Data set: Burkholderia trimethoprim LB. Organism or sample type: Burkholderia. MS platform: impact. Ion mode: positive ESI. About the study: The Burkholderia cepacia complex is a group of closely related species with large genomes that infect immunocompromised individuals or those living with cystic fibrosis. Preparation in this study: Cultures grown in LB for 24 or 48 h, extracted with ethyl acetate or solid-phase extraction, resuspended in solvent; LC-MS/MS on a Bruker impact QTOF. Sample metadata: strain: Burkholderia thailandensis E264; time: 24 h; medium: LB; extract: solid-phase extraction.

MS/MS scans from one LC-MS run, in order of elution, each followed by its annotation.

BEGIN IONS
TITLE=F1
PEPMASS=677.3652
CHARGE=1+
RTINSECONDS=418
70.0643 45 C4H8N+
86.0960 12 C5H12N+
116.0709 8 C5H10NO2+
120.0808 14
127.0870 39 C6H11N2O+
155.0822 60 C7H11N2O2+
183.1504 100
184.1534 9
211.1452 37 C11H19N2O2+
217.1337 13 C13H17N2O+
229.1558 10
244.1303 10 C10H18N3O4+
245.1292 9 C14H17N2O2+
279.1725 11 C18H21N3+•
284.1396 16 C16H18N3O2+
376.2243 29 C20H30N3O4+
377.2250 7
677.3654 90 C36H49N6O7+ precursor
END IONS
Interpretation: C36H49N6O7+; most likely C36H48N6O7 as [M+H]+. No structure assigned. Likely class: Polypeptides. Estimated probability 0.92.
Structure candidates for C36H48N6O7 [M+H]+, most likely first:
0.11 CC(C)CC(NC(=O)C1CCCN1C(=O)C(Cc1ccccc1)NC(=O)C1CCCN1C(=O)CN)C(=O)NC(Cc1ccccc1)C(=O)O (in silico)
0.05 CCC(C)C(NC(=O)C1CCCN1C(=O)C(Cc1ccccc1)NC(=O)C1CCCN1C(=O)CN)C(=O)NC(Cc1ccccc1)C(=O)O (in silico)
0.84 not listed

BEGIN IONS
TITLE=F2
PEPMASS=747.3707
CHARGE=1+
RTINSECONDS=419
70.0642 34
86.0961 23 C5H12N+
116.0709 13 C5H10NO2+
136.0761 7 C8H10NO+
231.1138 4
233.1293 100 C13H17N2O2+
234.1324 15
261.1242 31 C14H17N2O3+
262.1277 5
279.1349 11
372.1928 4 C20H26N3O4+
376.1869 52 C19H26N3O5+
377.1904 11
469.2446 4
604.3129 5 C33H42N5O6+
632.3073 30 C34H42N5O7+
633.3102 11
747.3704 22 C39H51N6O9+ precursor
END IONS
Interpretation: C39H51N6O9+; most likely C39H50N6O9 as [M+H]+. No structure assigned. Likely class: Polypeptides. Estimated probability 0.99.
Structure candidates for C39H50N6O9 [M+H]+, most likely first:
0.16 CC(C)CC(NC(=O)C(Cc1ccccc1)NC(=O)C1CCC(=O)N1)C(=O)N1CCCC1C(=O)NC(Cc1ccc(O)cc1)C(=O)N1CCCC1C(=O)O (in silico)
0.84 not listed

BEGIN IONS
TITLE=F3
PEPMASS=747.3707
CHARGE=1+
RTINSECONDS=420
70.0642 33
86.0961 23 C5H12N+
116.0708 12 C5H10NO2+
136.0761 7 C8H10NO+
211.1450 3
233.1294 100 C13H17N2O2+
234.1325 14
261.1243 30 C14H17N2O3+
262.1273 4
279.1349 11
372.1926 4 C20H26N3O4+
376.1870 52 C19H26N3O5+
377.1901 10
469.2446 4
604.3123 5 C33H42N5O6+
632.3073 29 C34H42N5O7+
633.3108 11
747.3702 22 C39H51N6O9+ precursor
END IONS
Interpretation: C39H51N6O9+; most likely C39H50N6O9 as [M+H]+. No structure assigned. Likely class: Polypeptides. Estimated probability 0.99.
Structure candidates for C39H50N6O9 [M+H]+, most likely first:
0.16 CC(C)CC(NC(=O)C(Cc1ccccc1)NC(=O)C1CCC(=O)N1)C(=O)N1CCCC1C(=O)NC(Cc1ccc(O)cc1)C(=O)N1CCCC1C(=O)O (in silico)
0.84 not listed

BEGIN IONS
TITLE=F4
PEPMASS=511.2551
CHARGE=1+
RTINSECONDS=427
70.0643 29 C4H8N+
86.0961 7 C5H12N+
110.0719 4
120.0817 4
130.0652 22 C9H8N+
183.1492 4
227.1190 100 C14H15N2O+
228.1221 14
229.1553 24
255.1133 83 C15H15N2O2+
256.1159 15
283.1078 55 C16H15N2O3+
284.1128 8
380.1604 17 C21H22N3O4+
END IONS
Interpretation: C27H35N4O6+; most likely C27H34N4O6 as [M+H]+. No structure assigned. Estimated probability 0.97.

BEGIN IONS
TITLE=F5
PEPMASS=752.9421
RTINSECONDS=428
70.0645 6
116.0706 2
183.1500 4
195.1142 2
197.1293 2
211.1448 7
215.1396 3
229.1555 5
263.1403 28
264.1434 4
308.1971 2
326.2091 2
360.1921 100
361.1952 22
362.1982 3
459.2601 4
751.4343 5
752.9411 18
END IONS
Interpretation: Unknown.

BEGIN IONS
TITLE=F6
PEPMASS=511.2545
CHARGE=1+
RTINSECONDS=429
70.0640 24
86.0955 5
110.0717 3
116.0709 3
130.0658 20 C9H8N+
131.0695 2
183.1505 3
227.1187 100 C14H15N2O+
228.1224 16
229.1553 24
255.1139 97 C15H15N2O2+
256.1164 13
283.1083 57 C16H15N2O3+
284.1151 7
380.1610 16 C21H22N3O4+
381.1629 3
END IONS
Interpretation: C27H35N4O6+; most likely C27H34N4O6 as [M+H]+. No structure assigned. Estimated probability 0.97.

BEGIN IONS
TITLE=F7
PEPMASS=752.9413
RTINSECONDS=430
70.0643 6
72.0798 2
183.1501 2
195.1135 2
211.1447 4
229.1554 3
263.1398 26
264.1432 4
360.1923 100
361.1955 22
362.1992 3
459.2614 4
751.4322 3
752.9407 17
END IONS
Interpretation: Unassigned.

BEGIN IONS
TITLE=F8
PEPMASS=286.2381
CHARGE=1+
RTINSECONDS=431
95.0856 5 C7H11+
250.2154 8
268.2267 14 C16H30NO2+ (loss of H2O)
286.2383 100 C16H32NO3+ precursor
END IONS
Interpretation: Composition C16H32NO3+; not identified further. Estimated probability 0.99.
Structure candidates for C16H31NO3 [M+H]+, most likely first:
0.12 5-amino-6-cyclohexyl-4-hydroxy-2-isobutyl-hexanoic acid, CC(C)CC(CC(O)C(N)CC1CCCCC1)C(=O)O
0.05 10-hydroxy-11-piperidin-1-ylundecanoic acid, O=C(O)CCCCCCCCC(O)CN1CCCCC1
0.83 not listed

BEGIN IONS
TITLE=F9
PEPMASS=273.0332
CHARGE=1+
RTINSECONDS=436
111.9861 13 C4H2NOS+
116.0499 8 C8H6N+
129.9960 9 C4H4NO2S+
130.0495 7
144.0450 100 C9H6NO+
145.0478 8
148.0614 4
273.0336 11 C13H9N2O3S+ precursor
END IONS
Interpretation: Composition C13H9N2O3S+; not identified further. Likely class: Indoles and derivatives. Estimated probability 1.00.

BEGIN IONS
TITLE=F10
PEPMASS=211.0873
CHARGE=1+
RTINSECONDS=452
70.0640 6
86.0958 5
98.0599 5
138.1277 2
142.0651 4 C10H8N+ (loss of C3H3NO)
154.0724 4
166.0666 3
167.0614 9 C11H7N2+ (loss of C2H4O)
168.0683 3
169.0762 41 C11H9N2+ (loss of C2H2O)
170.0796 7
183.1497 4
193.0769 33 C13H9N2+ (loss of H2O)
194.0787 5
211.0873 100 C13H11N2O+ precursor
END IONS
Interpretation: [M+H]+ of C13H10N2O: 1-acetyl beta carboline, CC(=O)c1nccc2c1[nH]c1ccccc12. Likely class: Harmala alkaloids. Estimated probability 0.94.
Structure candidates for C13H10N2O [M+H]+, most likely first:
0.94 1-acetyl beta carboline, CC(=O)c1nccc2c1[nH]c1ccccc12
0.06 not listed

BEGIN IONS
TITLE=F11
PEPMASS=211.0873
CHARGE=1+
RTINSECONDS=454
70.0646 2
86.0962 3
98.0599 2
115.0540 4
140.0497 2
142.0661 2
154.0740 2
166.0662 2 C12H8N+ (loss of CH3NO)
167.0612 10 C11H7N2+ (loss of C2H4O)
168.0685 2
169.0768 42 C11H9N2+ (loss of C2H2O)
170.0802 5
183.1503 1
185.0712 1 C11H9N2O+ (loss of C2H2)
192.0692 2
193.0768 34 C13H9N2+ (loss of H2O)
194.0795 7
211.0875 100 C13H11N2O+ precursor
END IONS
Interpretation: [M+H]+ of C13H10N2O. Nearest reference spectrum 1-acetyl beta carboline, n1ccc2c([nH]c3ccccc32)c1C(C)=O; the fit is partial, so an isomer is as likely. Belongs to Harmala alkaloids.

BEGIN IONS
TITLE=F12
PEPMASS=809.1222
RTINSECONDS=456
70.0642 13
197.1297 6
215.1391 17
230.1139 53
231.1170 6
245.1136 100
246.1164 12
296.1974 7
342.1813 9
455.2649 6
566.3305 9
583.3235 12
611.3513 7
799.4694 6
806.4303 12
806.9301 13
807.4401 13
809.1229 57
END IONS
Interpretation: No annotation.

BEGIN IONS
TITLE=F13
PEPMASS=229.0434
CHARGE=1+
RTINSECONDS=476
86.0056 20 C3H4NS+
116.0492 6 C8H6N+
144.0451 100 C9H6NO+ (loss of C3H3NS)
145.0482 9
212.1072 7
229.0439 21 C12H9N2OS+ precursor
END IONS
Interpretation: C12H9N2OS+; most likely C12H8N2OS as [M+H]+. No structure assigned. Likely class: Indoles and derivatives. Estimated probability 1.00.
Structure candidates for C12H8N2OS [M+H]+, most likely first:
0.30 Indothiazinone, O=C(c1nccs1)c1c[nH]c2ccccc12
0.06 O=C(c1cncs1)c1c[nH]c2ccccc12 (in silico)
0.64 not listed

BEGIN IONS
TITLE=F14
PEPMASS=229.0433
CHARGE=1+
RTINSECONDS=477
86.0057 19 C3H4NS+
111.9854 3
116.0498 9 C8H6N+
144.0449 100 C9H6NO+ (loss of C3H3NS)
145.0484 9
212.1083 4
229.0443 18 C12H9N2OS+ precursor
END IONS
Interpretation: C12H9N2OS+; most likely C12H8N2OS as [M+H]+. No structure assigned. Likely class: Indoles and derivatives. Estimated probability 1.00.
Structure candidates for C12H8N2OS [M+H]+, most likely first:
0.30 Indothiazinone, O=C(c1nccs1)c1c[nH]c2ccccc12
0.06 O=C(c1cncs1)c1c[nH]c2ccccc12 (in silico)
0.64 not listed

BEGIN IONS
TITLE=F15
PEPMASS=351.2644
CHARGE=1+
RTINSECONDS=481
152.0950 3 C8H12N2O+•
303.2447 5 C19H31N2O+ (loss of CH4O2)
321.2526 3
333.2544 10 C20H33N2O2+ (loss of H2O)
349.2512 2
351.2647 100 C20H35N2O3+ precursor
END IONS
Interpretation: Best ion formula, uncertain: C20H35N2O3+. Estimated probability 0.82.

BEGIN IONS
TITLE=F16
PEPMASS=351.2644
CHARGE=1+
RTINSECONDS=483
152.0942 3 C8H12N2O+•
303.2450 5 C19H31N2O+ (loss of CH4O2)
321.2540 3 C19H33N2O2+ (loss of CH2O)
333.2543 11 C20H33N2O2+ (loss of H2O)
334.2583 2
351.2649 100 C20H35N2O3+ precursor
END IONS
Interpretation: Best ion formula, uncertain: C20H35N2O3+. Estimated probability 0.82.

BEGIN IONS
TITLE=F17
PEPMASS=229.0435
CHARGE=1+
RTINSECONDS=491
86.0057 14 C3H4NS+
116.0493 6 C8H6N+
144.0451 100 C9H6NO+ (loss of C3H3NS)
145.0482 10
181.0987 4
229.0436 16 C12H9N2OS+ precursor
END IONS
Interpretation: C12H9N2OS+; most likely C12H8N2OS as [M+H]+. No structure assigned. Likely class: Indoles and derivatives. Estimated probability 1.00.
Structure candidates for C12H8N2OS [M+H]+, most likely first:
0.30 Indothiazinone, O=C(c1nccs1)c1c[nH]c2ccccc12
0.06 O=C(c1cncs1)c1c[nH]c2ccccc12 (in silico)
0.64 not listed

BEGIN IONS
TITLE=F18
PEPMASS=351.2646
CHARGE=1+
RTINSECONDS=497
144.0438 2 C9H6NO+
303.2444 4 C19H31N2O+ (loss of CH4O2)
333.2538 36 C20H33N2O2+ (loss of H2O)
334.2579 8
351.2654 100 C20H35N2O3+ precursor
END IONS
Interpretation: Composition C20H35N2O3+; not identified further. Estimated probability 0.97.

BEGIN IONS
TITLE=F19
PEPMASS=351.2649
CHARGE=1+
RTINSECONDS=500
144.0443 9 C9H6NO+
151.0875 2 C8H11N2O+
210.0239 2
217.9919 3
236.0019 6
333.2548 40 C20H33N2O2+ (loss of H2O)
334.2595 9
351.2649 100 C20H35N2O3+ precursor
END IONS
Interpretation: Composition C20H35N2O3+; not identified further. Estimated probability 0.97.

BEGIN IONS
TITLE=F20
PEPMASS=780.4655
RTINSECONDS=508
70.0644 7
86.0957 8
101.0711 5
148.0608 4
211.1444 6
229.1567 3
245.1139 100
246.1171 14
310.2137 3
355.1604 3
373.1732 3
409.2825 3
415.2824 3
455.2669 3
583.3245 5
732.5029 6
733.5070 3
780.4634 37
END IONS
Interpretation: Unknown.

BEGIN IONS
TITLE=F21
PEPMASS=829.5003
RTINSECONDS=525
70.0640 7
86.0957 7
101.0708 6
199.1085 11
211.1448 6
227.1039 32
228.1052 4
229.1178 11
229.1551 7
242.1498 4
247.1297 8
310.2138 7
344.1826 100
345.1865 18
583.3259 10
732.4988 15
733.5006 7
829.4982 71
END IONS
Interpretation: Unknown.

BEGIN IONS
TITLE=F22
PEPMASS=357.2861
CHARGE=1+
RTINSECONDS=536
70.0641 18
71.0483 2
72.0802 4 C4H10N+
85.1004 2 C6H13+
95.0853 4 C7H11+
97.0762 2 C5H9N2+
109.1014 3 C8H13+
112.0868 11 C5H10N3+
114.1022 4 C5H12N3+
115.0864 6 C5H11N2O+
116.0707 25 C5H10NO2+
130.0976 7 C5H12N3O+
158.0927 24 C6H12N3O2+
159.0953 2
175.1198 17 C6H15N4O2+
298.2379 5 C17H32NO3+ (loss of CH5N3)
340.2615 3 C18H34N3O3+ (loss of NH3)
357.2867 100 C18H37N4O3+ precursor
END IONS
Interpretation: C18H36N4O3, seen as [M+H]+. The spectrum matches Arg-C12:0, C(CCCCCCCC)CCC(=O)NC(CCCN=C(N)N)C(=O)O (MSI level 2). Chain, branch and double-bond positions are not determined.

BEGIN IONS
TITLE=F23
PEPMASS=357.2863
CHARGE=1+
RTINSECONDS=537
70.0639 18
72.0795 2
85.1007 2 C6H13+
95.0851 4 C7H11+
97.0758 2 C5H9N2+
109.1014 3 C8H13+
112.0870 11 C5H10N3+
114.1024 3 C5H12N3+
115.0868 8 C5H11N2O+
116.0707 24 C5H10NO2+
130.0979 7 C5H12N3O+
158.0927 20 C6H12N3O2+
159.0960 2
175.1200 17 C6H15N4O2+
200.2013 2 C12H26NO+
298.2391 6 C17H32NO3+ (loss of CH5N3)
340.2609 3 C18H34N3O3+ (loss of NH3)
357.2860 100 C18H37N4O3+ precursor
END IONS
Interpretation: Neutral formula C18H36N4O3 ([M+H]+); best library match Arg-C12:0, SMILES CCCCCCCCCCCC(=O)NC(CCCN=C(N)N)C(=O)O. Branching and double-bond position are not determined by this spectrum. (Organic acids and derivatives > Carboxylic acids and derivatives)

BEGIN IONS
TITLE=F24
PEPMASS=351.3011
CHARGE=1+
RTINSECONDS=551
152.1309 2
321.2525 2
333.2904 16 C21H37N2O+ (loss of H2O)
334.2932 3
351.3008 100 C21H39N2O2+ precursor
END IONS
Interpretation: Composition C21H39N2O2+; not identified further. Estimated probability 0.98.
Structure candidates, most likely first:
0.12 2-heptadecyl-1H-imidazole-5-carboxylic acid, CCCCCCCCCCCCCCCCCc1ncc(C(=O)O)[nH]1 as [M+H]+
0.04 CC(=O)C1(O)CCC2C3CCC4CC(N)CCC4(C)C3CCC21C as [M+NH4]+
0.84 not listed

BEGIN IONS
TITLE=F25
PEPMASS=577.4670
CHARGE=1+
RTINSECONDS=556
83.0851 7 C6H11+
95.0857 6 C7H11+
97.1010 9 C7H13+
109.1011 6 C8H13+
111.1169 8 C8H15+
113.0962 5 C7H13O+
127.1123 7 C8H15O+
155.1069 4 C9H15O2+
161.1338 5 C12H17+
165.1278 5 C11H17O+
179.1440 5 C12H19O+
217.1956 15 C16H25+
235.2064 24 C16H27O+
253.2171 100 C16H29O2+
254.2200 16
271.2274 41 C16H31O3+
272.2309 8
289.2372 16 C16H33O4+
END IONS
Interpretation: Composition C32H65O8+; not identified further. Estimated probability 1.00.

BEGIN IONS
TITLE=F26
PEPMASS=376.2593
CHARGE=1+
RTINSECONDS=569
125.0713 3 C6H9N2O+
126.0550 3 C6H8NO2+
191.1188 2 C11H15N2O+
208.1449 5 C11H18N3O+
209.1293 16 C11H17N2O2+
210.1138 1 C11H16NO3+
210.1320 2
218.1297 8 C12H16N3O+
219.1138 2 C12H15N2O2+
274.1915 1 C16H24N3O+
275.1762 9 C16H23N2O2+
276.1798 2
292.2028 19 C16H26N3O2+ (loss of C5H8O)
293.1875 8 C16H25N2O3+ (loss of C5H9N)
294.1902 1
302.1867 16 C17H24N3O2+ (loss of C4H10O)
303.1900 3
376.2596 100 C21H34N3O3+ precursor
END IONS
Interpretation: Composition C21H34N3O3+; not identified further. Likely class: Benzene and substituted derivatives. Estimated probability 0.94.

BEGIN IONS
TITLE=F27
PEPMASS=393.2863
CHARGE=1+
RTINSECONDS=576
209.1287 7 C11H17N2O2+
218.1302 3
275.1760 8 C16H23N2O2+
292.2028 12 C16H26N3O2+
293.1878 8 C16H25N2O3+
302.1870 20 C19H26O3+•
303.1888 3
376.2598 100 C21H34N3O3+ (loss of NH3)
377.2635 23
END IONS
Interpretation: Composition C21H37N4O3+; not identified further. Likely class: Benzene and substituted derivatives. Estimated probability 0.97.

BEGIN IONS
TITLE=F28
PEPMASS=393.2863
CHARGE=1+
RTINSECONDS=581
209.1294 6 C11H17N2O2+
255.1133 6
275.1772 5 C16H23N2O2+
283.1079 6
292.2028 22 C16H26N3O2+
293.1891 8
302.1860 15
376.2602 100 C21H34N3O3+ (loss of NH3)
377.2628 21
END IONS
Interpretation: Composition C21H37N4O3+; not identified further. Likely class: Benzene and substituted derivatives. Estimated probability 0.97.

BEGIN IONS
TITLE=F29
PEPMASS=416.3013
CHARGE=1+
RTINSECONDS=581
91.0549 4 C7H7+
96.0441 13 C5H6NO+
107.0856 4 C8H11+
119.0858 100 C9H11+
120.0892 10
126.0556 15 C6H8NO2+
135.0806 10 C9H11O+
144.0662 42 C6H10NO3+
332.2574 4 C21H34NO2+ (loss of CH8O4)
350.2692 7 C21H36NO3+ (loss of CH6O3)
398.2898 10 C22H40NO5+ (loss of H2O)
416.3007 14 C22H42NO6+ precursor
END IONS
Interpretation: Best ion formula, uncertain: C22H42NO6+. Estimated probability 0.70.
